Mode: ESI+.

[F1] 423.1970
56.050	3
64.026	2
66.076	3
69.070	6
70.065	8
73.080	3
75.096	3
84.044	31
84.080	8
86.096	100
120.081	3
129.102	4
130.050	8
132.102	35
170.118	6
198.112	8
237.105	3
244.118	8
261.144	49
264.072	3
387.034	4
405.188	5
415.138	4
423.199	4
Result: C17H31N2O10+; most likely C17H30N2O10 as [M+H]+. No structure assigned. Class: Carboxylic acids and derivatives. RT 3.1 min.

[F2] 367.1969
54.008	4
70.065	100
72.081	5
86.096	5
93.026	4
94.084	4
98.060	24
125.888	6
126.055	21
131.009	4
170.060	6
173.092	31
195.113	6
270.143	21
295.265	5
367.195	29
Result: C17H27N4O5+; most likely C17H26N4O5 as [M+H]+. No structure assigned. Class: Polypeptides. RT 1.2 min.
Candidates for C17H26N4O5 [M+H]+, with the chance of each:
- O=C(O)CNC(=O)C1CCCN1C(=O)C1CCCN1C(=O)C1CCCN1 (in silico) 0.09
- O=C(O)C1CCCN1C(=O)CNC(=O)C1CCCN1C(=O)C1CCCN1 (in silico) 0.07
- something else 0.84

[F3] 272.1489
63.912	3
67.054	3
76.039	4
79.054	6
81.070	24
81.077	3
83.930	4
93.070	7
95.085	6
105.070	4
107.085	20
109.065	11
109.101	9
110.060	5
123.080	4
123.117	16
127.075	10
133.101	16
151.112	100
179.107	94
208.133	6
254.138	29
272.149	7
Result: Ion formula C13H22NO5+; adduct and structure open. Class: Carboxylic acids and derivatives. RT 4.6 min.

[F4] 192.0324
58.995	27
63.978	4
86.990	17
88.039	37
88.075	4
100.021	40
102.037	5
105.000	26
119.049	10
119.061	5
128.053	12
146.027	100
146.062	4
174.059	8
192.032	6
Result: C6H10NO4S+; most likely C6H9NO4S as [M+H]+. No structure assigned. RT 1.2 min.
Candidates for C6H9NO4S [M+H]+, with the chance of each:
- 2-methyl-1,3-thiazolidine-2,4-dicarboxylic acid, CC1(C(=O)O)NC(C(=O)O)CS1 0.50
- 2-(carboxymethyl)-1,3-thiazolidine-4-carboxylic acid, O=C(O)CC1NC(C(=O)O)CS1 0.08
- 2-methyl-1,3-thiazolidine-2,5-dicarboxylic acid, CC1(C(=O)O)NCC(C(=O)O)S1 0.05
- thiomorpholine-3,5-dicarboxylic acid, O=C(O)C1CSCC(C(=O)O)N1 0.04
- something else 0.33

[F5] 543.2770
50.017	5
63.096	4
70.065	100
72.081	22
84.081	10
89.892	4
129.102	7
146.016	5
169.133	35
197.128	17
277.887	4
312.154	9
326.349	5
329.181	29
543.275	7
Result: C23H39N6O9+; most likely C23H38N6O9 as [M+H]+. No structure assigned. RT 3.1 min.
Candidates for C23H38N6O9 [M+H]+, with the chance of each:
- CC(C)C(N)C(=O)NC(CC(=O)O)C(=O)N1CCCC1C(=O)NC(C(=O)NC(CC(N)=O)C(=O)O)C(C)C (in silico) 0.20
- something else 0.80

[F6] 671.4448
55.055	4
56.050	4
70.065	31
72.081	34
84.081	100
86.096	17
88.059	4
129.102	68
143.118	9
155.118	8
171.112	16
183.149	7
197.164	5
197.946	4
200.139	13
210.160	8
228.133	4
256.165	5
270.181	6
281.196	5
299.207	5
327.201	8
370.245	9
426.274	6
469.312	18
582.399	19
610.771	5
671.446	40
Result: C31H59N8O8+; most likely C31H58N8O8 as [M+H]+. No structure assigned. RT 3.9 min.

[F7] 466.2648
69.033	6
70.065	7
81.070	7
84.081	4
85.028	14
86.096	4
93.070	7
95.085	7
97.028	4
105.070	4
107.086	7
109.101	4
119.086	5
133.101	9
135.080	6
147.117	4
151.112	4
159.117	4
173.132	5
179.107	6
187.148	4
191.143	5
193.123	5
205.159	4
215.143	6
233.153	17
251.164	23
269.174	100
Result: Ion formula C21H40NO10+; adduct and structure open. RT 3.6 min.

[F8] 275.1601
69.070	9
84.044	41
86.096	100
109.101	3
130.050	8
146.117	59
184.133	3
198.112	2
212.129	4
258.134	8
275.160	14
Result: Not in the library, but it fragments like gamma-Glutamylleucine (CC(C)CC(N=C(O)CCC(N)C(=O)O)C(=O)O) offset by +14.0157 = +CH2. Likely C12H22N2O5, observed as [M+H]+. Suggests one more CH2 (methylated form or homolog). RT 3.9 min.

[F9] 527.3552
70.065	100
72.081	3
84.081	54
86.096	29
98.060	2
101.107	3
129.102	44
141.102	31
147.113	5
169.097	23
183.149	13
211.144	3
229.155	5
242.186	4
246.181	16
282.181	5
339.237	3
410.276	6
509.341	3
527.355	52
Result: C25H47N6O6+; most likely C25H46N6O6 as [M+H]+. No structure assigned. Class: Polypeptides. RT 3.5 min.
Candidates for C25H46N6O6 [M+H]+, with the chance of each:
- CCC(C)C(NC(=O)C1CCCN1C(=O)C(C)N)C(=O)NC(CCCCN)C(=O)NC(C(=O)O)C(C)C (in silico) 0.16
- something else 0.84

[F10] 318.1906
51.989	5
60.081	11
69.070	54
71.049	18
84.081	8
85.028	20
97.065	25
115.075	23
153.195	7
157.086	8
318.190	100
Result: Ion formula C15H28NO6+; adduct and structure open. RT 2.8 min.

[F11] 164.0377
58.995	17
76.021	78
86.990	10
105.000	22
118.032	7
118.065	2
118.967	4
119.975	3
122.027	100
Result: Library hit: N-acetyl-l-cysteine; C5H9NO3S; [M+H]+; C(=O)(O)C(CS)N=C(C)O. RT 3.5 min.

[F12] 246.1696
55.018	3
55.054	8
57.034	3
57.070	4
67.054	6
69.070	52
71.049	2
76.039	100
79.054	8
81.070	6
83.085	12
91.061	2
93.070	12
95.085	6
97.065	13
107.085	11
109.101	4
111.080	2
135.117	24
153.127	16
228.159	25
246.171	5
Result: Level 2: 3-hydroxydecanoyl glycine | C12H23NO4 | [M+H]+ | CCCCCCCC(O)CC(=O)NCC(=O)O. RT 5.5 min.

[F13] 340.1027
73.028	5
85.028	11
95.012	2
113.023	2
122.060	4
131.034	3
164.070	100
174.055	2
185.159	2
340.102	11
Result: C15H18NO8+; most likely C15H17NO8 as [M+H]+. No structure assigned. Class: Organooxygen compounds. RT 3.7 min.
Candidates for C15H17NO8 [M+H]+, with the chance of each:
- O=C1CCc2cc(OC3OC(C(=O)O)C(O)C(O)C3O)ccc2N1 0.29
- C=CC(=O)Nc1ccc(OC2OC(C(=O)O)C(O)C(O)C2O)cc1 0.04
- 5-Hydroxy-6-methoxyindole glucuronide, COc1cc2[nH]ccc2cc1OC1OC(C(=O)O)C(O)C(O)C1O 0.04
- something else 0.63

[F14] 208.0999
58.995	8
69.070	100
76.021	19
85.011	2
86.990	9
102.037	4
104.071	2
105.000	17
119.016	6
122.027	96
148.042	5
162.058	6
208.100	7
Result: Ion formula C8H18NO3S+; adduct and structure open. RT 1.1 min.

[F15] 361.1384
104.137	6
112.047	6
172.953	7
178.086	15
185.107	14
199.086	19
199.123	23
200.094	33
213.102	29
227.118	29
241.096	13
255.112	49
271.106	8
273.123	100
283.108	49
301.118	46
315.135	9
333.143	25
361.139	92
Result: C18H21N2O6+; most likely C18H20N2O6 as [M+H]+. No structure assigned. RT 4.4 min.
Candidates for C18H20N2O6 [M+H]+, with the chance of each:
- CC1=C(CCC(=O)O)C(=Cc2[nH]c(C=O)c(C)c2CCC(=O)O)NC1=O (in silico) 0.09
- Cc1c(-c2[nH]c(C=O)c(CCC(=O)O)c2C)[nH]c(C=O)c1CCC(=O)O (in silico) 0.03
- Cc1c(C=O)[nH]c(-c2[nH]c(C=O)c(C)c2CCC(=O)O)c1CCC(=O)O (in silico) 0.03
- something else 0.85

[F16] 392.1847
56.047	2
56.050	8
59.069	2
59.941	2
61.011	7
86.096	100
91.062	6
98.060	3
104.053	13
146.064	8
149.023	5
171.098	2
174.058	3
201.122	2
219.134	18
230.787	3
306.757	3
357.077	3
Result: C16H30N3O6S+; most likely C16H29N3O6S as [M+H]+. No structure assigned. RT 4.2 min.
Candidates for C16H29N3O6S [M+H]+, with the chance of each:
- CSCCC(NC(C)=O)C(=O)NC(CC(C)C)C(=O)NC(CO)C(=O)O (in silico) 0.14
- something else 0.86

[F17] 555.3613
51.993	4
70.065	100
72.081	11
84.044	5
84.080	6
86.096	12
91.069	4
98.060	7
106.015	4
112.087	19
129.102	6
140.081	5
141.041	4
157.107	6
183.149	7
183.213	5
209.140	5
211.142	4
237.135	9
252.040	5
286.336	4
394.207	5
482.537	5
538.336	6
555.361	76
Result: C25H47N8O6+; most likely C25H46N8O6 as [M+H]+. No structure assigned. RT 3.4 min.

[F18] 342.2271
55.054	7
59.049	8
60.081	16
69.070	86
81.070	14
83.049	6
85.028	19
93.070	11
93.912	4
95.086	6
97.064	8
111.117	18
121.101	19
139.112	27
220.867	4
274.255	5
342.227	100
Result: Ion formula C18H32NO5+; adduct and structure open. RT 4.8 min.

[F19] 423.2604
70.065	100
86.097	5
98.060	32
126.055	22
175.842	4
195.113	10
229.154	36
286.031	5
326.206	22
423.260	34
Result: C21H35N4O5+; most likely C21H34N4O5 as [M+H]+. No structure assigned. RT 3.8 min.
Candidates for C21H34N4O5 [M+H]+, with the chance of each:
- CC(C)CC(NC(=O)C1CCCN1C(=O)C1CCCN1C(=O)C1CCCN1)C(=O)O (in silico) 0.09
- CCC(C)C(NC(=O)C1CCCN1C(=O)C1CCCN1C(=O)C1CCCN1)C(=O)O (in silico) 0.09
- something else 0.82

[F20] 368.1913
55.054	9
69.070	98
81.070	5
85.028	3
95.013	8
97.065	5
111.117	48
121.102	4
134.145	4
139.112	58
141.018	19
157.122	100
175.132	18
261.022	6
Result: C15H30NO9+; most likely C15H26O9 as [M+NH4]+. No structure assigned. RT 4.3 min.

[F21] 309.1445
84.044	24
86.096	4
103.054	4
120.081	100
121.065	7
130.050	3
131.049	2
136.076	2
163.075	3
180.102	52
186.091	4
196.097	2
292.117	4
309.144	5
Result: Level 3: related to the [M+H]+ ion of 3-amino-4-((1-methoxy-1-oxo-3-phenylpropan-2-yl)amino)-2-oxobutanoic acid pentanoyl chloride, CCCCC(=O)NC(CNC(Cc1ccccc1)C(=O)OC)C(=O)C(=O)O, with -C4H6O (-70.0419 Da). So [M+H]+ of C15H20N2O5. The formula is firmer than the structure. RT 4.0 min.

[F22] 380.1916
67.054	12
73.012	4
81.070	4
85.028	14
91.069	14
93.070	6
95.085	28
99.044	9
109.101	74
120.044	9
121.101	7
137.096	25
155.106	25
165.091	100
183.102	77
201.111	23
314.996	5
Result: C16H30NO9+; most likely C16H26O9 as [M+NH4]+. No structure assigned. RT 4.2 min.

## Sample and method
Sample origin: Mus musculus
MS platform: Q Exactive
Sample: extract: 70% methanol; material: kidney; genotype: Baat knockout
Data set: BAAT knockout mouse metabolome
Accession: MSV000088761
